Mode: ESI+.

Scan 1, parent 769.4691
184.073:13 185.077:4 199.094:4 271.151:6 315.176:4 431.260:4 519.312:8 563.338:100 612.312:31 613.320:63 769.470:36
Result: Unassigned. Observed at 18.7 min.

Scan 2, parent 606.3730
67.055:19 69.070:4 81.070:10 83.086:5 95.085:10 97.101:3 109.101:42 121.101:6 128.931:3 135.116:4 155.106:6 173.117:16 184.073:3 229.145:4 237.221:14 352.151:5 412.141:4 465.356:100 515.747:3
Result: Composition C30H57NO9P+; not identified further. Class: Glycerophospholipids. Estimated probability 0.97. Observed at 18.8 min.
Fragment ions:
  67.055 C5H7+
  81.070 C6H9+
  83.086 C6H11+
  95.085 C7H11+
  109.101 C8H13+
  121.101 C9H13+
  135.116 C10H15+
  155.106 C9H15O2+
  173.117 C9H17O3+
  237.221 C16H29O+
  352.151 C14H27NO7P+
  465.356 C28H49O5+ (loss of C2H8NO4P)

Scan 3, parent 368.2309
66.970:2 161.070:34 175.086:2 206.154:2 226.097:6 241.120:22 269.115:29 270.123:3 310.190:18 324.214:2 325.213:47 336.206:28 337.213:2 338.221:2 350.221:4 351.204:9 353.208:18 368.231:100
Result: Composition C22H30N3O2+; not identified further. Estimated probability 0.99. Observed at 18.8 min.
Fragment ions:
  161.070 C9H9N2O+
  206.154 C13H20NO+ (loss of C9H10N2O)
  226.097 C13H12N3O+ (loss of C9H18O)
  241.120 C14H15N3O+•
  269.115 C15H15N3O2+•
  270.123 C15H16N3O2+ (loss of C7H14)
  310.190 C19H24N3O+ (loss of C3H6O)
  325.213 C20H27N3O+•
  336.206 C21H26N3O+ (loss of CH4O)
  338.221 C21H28N3O+ (loss of CH2O)
  350.221 C22H28N3O+ (loss of H2O)
  353.208 C21H27N3O2+•
  368.231 precursor

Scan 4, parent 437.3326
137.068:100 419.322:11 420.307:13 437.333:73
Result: Ion C23H46N2NaO4+, likely [M+Na]+ of C23H46N2O4; structure open. Estimated probability 0.99. Observed at 18.8 min.
Fragment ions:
  137.068 C5H10N2NaO+
  419.322 C23H44N2NaO3+ (loss of H2O)
  420.307 C23H43NNaO4+ (loss of NH3)
  437.333 precursor
Chance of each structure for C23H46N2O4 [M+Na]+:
  3-hydroxyoctadecanoyl ornithine, CCCCCCCCCCCCCCCC(O)CC(=O)NC(CCCN)C(=O)O, p=0.30
  something else, p=0.70

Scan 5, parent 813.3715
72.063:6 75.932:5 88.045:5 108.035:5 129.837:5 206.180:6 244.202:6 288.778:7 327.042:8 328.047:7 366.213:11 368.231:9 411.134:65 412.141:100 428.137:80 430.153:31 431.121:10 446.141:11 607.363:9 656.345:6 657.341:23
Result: No confident match or formula. Observed at 18.8 min.

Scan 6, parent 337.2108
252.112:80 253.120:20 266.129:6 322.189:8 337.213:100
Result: No annotation. Observed at 18.8 min.

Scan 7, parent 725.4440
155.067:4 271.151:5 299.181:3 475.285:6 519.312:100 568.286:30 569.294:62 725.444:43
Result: No confident match or formula. Observed at 18.8 min.

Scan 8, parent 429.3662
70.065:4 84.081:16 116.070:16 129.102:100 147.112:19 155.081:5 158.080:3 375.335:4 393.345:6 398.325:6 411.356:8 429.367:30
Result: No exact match. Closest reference: 3-hydroxylauroyl lysine, CCCCCCCCCC(O)CC(=O)NC(CCCCN)C(=O)O ([M+H]+ 345.2748), shifted by +84.0939 (+C6H12). That gives C24H48N2O4 ([M+H]+). Treat the relationship as a lead only. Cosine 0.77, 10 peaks. Observed at 18.9 min.
Fragment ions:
  84.081 C5H10N+
  129.102 C6H13N2O+
  147.112 C6H15N2O2+
  155.081 C7H11N2O2+
  375.335 C24H43N2O+ (loss of 3 H2O)
  393.345 C24H45N2O2+ (loss of 2 H2O)
  411.356 C24H47N2O3+ (loss of H2O)
  429.367 precursor

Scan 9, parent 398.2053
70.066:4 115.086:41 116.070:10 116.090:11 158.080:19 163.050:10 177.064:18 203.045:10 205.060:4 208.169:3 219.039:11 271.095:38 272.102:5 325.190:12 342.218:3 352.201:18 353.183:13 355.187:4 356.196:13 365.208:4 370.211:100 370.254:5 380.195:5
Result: Composition C22H28N3O4+; not identified further. Estimated probability 0.99. Observed at 18.9 min.
Fragment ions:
  70.066 C4H8N+
  115.086 C5H11N2O+
  116.070 C5H10NO2+
  158.080 C7H12NO3+
  163.050 C8H7N2O2+
  203.045 C10H7N2O3+ (loss of C12H21NO)
  219.039 C10H7N2O4+ (loss of C12H21N)
  271.095 C14H13N3O3+•
  272.102 C14H14N3O3+ (loss of C8H14O)
  325.190 C20H25N2O2+ (loss of C2H3NO2)
  352.201 C21H26N3O2+ (loss of CH2O2)
  356.196 C20H26N3O3+ (loss of C2H2O)
  370.211 C21H28N3O3+ (loss of CO)
  380.195 C22H26N3O3+ (loss of H2O)

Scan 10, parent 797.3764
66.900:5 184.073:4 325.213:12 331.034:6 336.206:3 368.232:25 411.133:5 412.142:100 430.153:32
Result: Not annotated. Observed at 18.9 min.

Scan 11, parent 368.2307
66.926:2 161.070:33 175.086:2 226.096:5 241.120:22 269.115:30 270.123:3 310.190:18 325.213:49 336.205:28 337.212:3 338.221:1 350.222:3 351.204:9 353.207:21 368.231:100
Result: Ion C22H30N3O2+, likely [M+H]+ of C22H29N3O2; structure open. Estimated probability 0.93. Observed at 19.0 min.
Fragment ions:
  161.070 C9H9N2O+
  175.086 C10H11N2O+ (loss of C12H19NO)
  226.096 C13H12N3O+ (loss of C9H18O)
  241.120 C14H15N3O+•
  269.115 C15H15N3O2+•
  270.123 C15H16N3O2+ (loss of C7H14)
  310.190 C19H24N3O+ (loss of C3H6O)
  325.213 C20H27N3O+•
  336.205 C21H26N3O+ (loss of CH4O)
  350.222 C22H28N3O+ (loss of H2O)
  368.231 precursor
Chance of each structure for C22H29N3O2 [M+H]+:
  CCCCCCCc1c(C)[nH]c(C=C2N=C(c3ccc[nH]3)C=C2O)c1OC (in silico), p=0.14
  CCCCCCCc1c(C)[nH]c(C=C2N=C(c3ccc[nH]3)C=C2OC)c1O (in silico), p=0.03
  something else, p=0.83

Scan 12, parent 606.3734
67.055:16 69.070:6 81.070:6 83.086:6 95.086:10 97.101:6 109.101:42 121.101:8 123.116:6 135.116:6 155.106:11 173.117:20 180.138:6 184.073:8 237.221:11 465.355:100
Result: Composition C30H57NO9P+; not identified further. Estimated probability 0.97. Observed at 19.0 min.
Fragment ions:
  67.055 C5H7+
  69.070 C5H9+
  81.070 C6H9+
  83.086 C6H11+
  95.086 C7H11+
  97.101 C7H13+
  109.101 C8H13+
  121.101 C9H13+
  123.116 C9H15+
  135.116 C10H15+
  155.106 C9H15O2+
  173.117 C9H17O3+
  180.138 C11H18NO+
  184.073 C5H15NO4P+
  237.221 C16H29O+
  465.355 C28H49O5+ (loss of C2H8NO4P)

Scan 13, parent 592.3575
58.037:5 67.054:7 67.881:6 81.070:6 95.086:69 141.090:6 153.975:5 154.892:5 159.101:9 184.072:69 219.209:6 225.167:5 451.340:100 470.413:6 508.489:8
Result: Composition C29H55NO9P+; not identified further. Estimated probability 0.96. Observed at 19.0 min.
Fragment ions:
  67.054 C5H7+
  81.070 C6H9+
  95.086 C7H11+
  141.090 C8H13O2+
  159.101 C8H15O3+
  184.072 C5H15NO4P+
  219.209 C16H27+
  451.340 C27H47O5+ (loss of C2H8NO4P)

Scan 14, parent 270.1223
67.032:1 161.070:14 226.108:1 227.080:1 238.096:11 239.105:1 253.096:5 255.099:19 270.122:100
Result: Ion C15H16N3O2+, likely [M+H]+ of C15H15N3O2; structure open. Estimated probability 0.76. Observed at 19.0 min.
Fragment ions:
  161.070 C9H9N2O+ (loss of C6H7NO)
  227.080 C13H11N2O2+ (loss of C2H5N)
  238.096 C14H12N3O+ (loss of CH4O)
  253.096 C15H13N2O2+ (loss of NH3)
  255.099 C14H13N3O2+•
  270.122 precursor

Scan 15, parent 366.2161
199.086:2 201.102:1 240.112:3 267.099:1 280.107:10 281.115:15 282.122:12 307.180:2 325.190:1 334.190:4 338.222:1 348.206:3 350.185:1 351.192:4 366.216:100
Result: Composition C22H28N3O2+; not identified further. Estimated probability 0.98. Observed at 19.0 min.
Fragment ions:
  199.086 C12H11N2O+ (loss of C10H17NO)
  201.102 C12H13N2O+ (loss of C10H15NO)
  240.112 C14H14N3O+ (loss of C8H14O)
  280.107 C16H14N3O2+ (loss of C6H14)
  281.115 C16H15N3O2+•
  282.122 C16H16N3O2+ (loss of C6H12)
  307.180 C20H23N2O+ (loss of C2H5NO)
  325.190 C20H25N2O2+ (loss of C2H3N)
  334.190 C21H24N3O+ (loss of CH4O)
  338.222 C21H28N3O+ (loss of CO)
  348.206 C22H26N3O+ (loss of H2O)
  350.185 C21H24N3O2+ (loss of CH4)
  351.192 C21H25N3O2+•
  366.216 precursor

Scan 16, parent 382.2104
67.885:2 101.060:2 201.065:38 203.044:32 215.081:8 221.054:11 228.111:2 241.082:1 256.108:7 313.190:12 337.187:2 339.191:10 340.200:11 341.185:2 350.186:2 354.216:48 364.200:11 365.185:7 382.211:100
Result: Ion formula probably C22H28N3O3+. Estimated probability 0.88. Observed at 19.0 min.
Fragment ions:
  101.060 C5H9O2+
  201.065 C11H9N2O2+ (loss of C11H19NO)
  203.044 C10H7N2O3+ (loss of C12H21N)
  215.081 C12H11N2O2+ (loss of C10H17NO)
  256.108 C14H14N3O2+ (loss of C8H14O)
  313.190 C19H25N2O2+ (loss of C3H3NO)
  340.200 C20H26N3O2+ (loss of C2H2O)
  341.185 C20H25N2O3+ (loss of C2H3N)
  350.186 C21H24N3O2+ (loss of CH4O)
  354.216 C21H28N3O2+ (loss of CO)
  364.200 C22H26N3O2+ (loss of H2O)
  365.185 C22H25N2O3+ (loss of NH3)
  382.211 precursor

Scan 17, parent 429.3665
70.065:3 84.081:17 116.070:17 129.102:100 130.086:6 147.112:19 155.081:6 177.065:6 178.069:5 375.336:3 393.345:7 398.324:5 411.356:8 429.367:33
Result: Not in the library, but it fragments like 3-hydroxytetradecanoyl lysine (CCCCCCCCCCCC(O)CC(=O)NC(CCCCN)C(=O)O) offset by +56.0626 = +C4H8. That gives C24H48N2O4 ([M+H]+). Treat the relationship as a lead only. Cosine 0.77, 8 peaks. Observed at 19.0 min.
Fragment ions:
  84.081 C5H10N+
  129.102 C6H13N2O+
  130.086 C6H12NO2+
  147.112 C6H15N2O2+
  155.081 C7H11N2O2+
  375.336 C24H43N2O+ (loss of 3 H2O)
  393.345 C24H45N2O2+ (loss of 2 H2O)
  411.356 C24H47N2O3+ (loss of H2O)
  429.367 precursor

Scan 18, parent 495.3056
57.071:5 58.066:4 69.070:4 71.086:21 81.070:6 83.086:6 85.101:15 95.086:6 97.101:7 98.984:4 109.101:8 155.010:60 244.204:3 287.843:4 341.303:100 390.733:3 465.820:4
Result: Composition C24H48O8P+; not identified further. Estimated probability 0.93. Observed at 19.1 min.
Fragment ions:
  57.071 C4H9+
  71.086 C5H11+
  81.070 C6H9+
  83.086 C6H11+
  85.101 C6H13+
  95.086 C7H11+
  97.101 C7H13+
  98.984 H4O4P+
  109.101 C8H13+
  155.010 C3H8O5P+
  341.303 C21H41O3+ (loss of C3H7O5P)

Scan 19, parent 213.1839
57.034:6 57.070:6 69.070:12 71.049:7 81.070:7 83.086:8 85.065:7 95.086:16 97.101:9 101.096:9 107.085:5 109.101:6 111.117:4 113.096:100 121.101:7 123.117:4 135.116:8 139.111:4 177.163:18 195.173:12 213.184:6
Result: Ion C13H25O2+, likely [M+H]+ of C13H24O2; structure open. Estimated probability 0.94. Observed at 19.1 min.
Fragment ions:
  57.034 C3H5O+ (loss of C10H20O)
  57.070 C4H9+ (loss of C9H16O2)
  69.070 C5H9+ (loss of C8H16O2)
  71.049 C4H7O+ (loss of C9H18O)
  81.070 C6H9+ (loss of C7H16O2)
  83.086 C6H11+ (loss of C7H14O2)
  85.065 C5H9O+ (loss of C8H16O)
  95.086 C7H11+ (loss of C6H14O2)
  97.101 C7H13+ (loss of C6H12O2)
  101.096 C6H13O+ (loss of C7H12O)
  107.085 C8H11+ (loss of C5H14O2)
  109.101 C8H13+ (loss of C5H12O2)
  111.117 C8H15+ (loss of C5H10O2)
  113.096 C7H13O+ (loss of C6H12O)
  123.117 C9H15+ (loss of C4H10O2)
  135.116 C10H15+ (loss of C3H10O2)
  177.163 C13H21+ (loss of 2 H2O)
  213.184 precursor

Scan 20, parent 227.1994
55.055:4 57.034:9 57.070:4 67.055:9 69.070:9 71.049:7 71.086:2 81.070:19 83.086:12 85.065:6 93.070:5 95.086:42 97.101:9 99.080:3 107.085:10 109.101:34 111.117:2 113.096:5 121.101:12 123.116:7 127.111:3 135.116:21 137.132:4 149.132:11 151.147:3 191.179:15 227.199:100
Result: Composition C14H27O2+; not identified further. Possibly formed in the source. Estimated probability 1.00. Observed at 19.1 min.
Fragment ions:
  55.055 C4H7+ (loss of C10H20O2)
  57.034 C3H5O+ (loss of C11H22O)
  57.070 C4H9+ (loss of C10H18O2)
  67.055 C5H7+ (loss of C9H20O2)
  69.070 C5H9+ (loss of C9H18O2)
  71.049 C4H7O+ (loss of C10H20O)
  81.070 C6H9+ (loss of C8H18O2)
  83.086 C6H11+ (loss of C8H16O2)
  85.065 C5H9O+ (loss of C9H18O)
  93.070 C7H9+ (loss of C7H18O2)
  95.086 C7H11+ (loss of C7H16O2)
  97.101 C7H13+ (loss of C7H14O2)
  99.080 C6H11O+ (loss of C8H16O)
  107.085 C8H11+ (loss of C6H16O2)
  109.101 C8H13+ (loss of C6H14O2)
  111.117 C8H15+ (loss of C6H12O2)
  113.096 C7H13O+ (loss of C7H14O)
  121.101 C9H13+ (loss of C5H14O2)
  123.116 C9H15+ (loss of C5H12O2)
  127.111 C8H15O+ (loss of C6H12O)
  137.132 C10H17+ (loss of C4H10O2)
  149.132 C11H17+ (loss of C3H10O2)
  151.147 C11H19+ (loss of C3H8O2)
  191.179 C14H23+ (loss of 2 H2O)
  227.199 precursor

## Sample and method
Source: Pseudovibrio ascidiaceicola
Mass spectrometer: Q Exactive Plus
Preparation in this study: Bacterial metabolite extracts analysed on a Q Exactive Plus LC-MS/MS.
Material: bacterial metabolite extract
Setting: Wadden Sea isolate
Dataset: microbeMASST submission MPI Bremen
